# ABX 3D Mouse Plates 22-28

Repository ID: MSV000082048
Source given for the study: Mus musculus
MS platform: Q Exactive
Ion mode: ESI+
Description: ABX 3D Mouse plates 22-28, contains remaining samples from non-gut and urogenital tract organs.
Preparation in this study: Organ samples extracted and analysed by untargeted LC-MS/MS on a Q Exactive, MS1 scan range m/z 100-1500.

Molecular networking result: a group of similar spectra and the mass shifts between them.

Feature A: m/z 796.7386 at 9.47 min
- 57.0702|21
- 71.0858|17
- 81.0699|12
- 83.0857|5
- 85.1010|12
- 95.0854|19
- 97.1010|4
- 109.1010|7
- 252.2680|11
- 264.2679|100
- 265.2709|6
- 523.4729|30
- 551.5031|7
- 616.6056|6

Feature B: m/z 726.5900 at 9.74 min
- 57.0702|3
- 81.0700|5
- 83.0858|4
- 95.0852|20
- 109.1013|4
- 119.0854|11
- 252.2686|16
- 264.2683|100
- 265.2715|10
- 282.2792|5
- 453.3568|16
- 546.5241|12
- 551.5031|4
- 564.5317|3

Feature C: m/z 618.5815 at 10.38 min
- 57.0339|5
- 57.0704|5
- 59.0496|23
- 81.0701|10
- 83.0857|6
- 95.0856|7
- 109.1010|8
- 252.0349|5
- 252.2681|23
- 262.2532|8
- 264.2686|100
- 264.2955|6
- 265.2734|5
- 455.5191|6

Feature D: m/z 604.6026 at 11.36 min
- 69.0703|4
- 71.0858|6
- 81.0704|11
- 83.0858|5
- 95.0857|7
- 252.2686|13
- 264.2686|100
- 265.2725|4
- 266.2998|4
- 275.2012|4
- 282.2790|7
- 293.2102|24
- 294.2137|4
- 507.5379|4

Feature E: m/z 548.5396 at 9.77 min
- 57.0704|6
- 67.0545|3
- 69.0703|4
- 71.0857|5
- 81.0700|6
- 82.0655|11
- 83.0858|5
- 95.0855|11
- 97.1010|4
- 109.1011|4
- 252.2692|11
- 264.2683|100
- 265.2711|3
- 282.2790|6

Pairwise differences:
B = E +C6H10O6 (178.0505)
A = E +C13H28O4 (248.1991)
D = E +C4H8 (56.0630)
C = E +C4H6O (70.0420)

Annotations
E: Cer 18:1;O2/18:0, C36H71NO3, [M+H-H2O]+; ceramide by its class-specific fragments. Double-bond positions are not determined.
B: [M+H]+ of HexCer 18:1;O2/18:1, C42H79NO8 (rule-based lipid annotation). Double-bond positions are not determined.
A: Composition C49H98NO6+; not identified further. Likely class: Glycerolipids. (p = 1.00)
D: ceramide; Cer 18:1;O2/22:0; C40H79NO3; [M+H-H2O]+.
C: Lipid: Cer 18:1;O2/22:2 (C40H75NO3, [M+H]+). Double-bond positions are not determined.
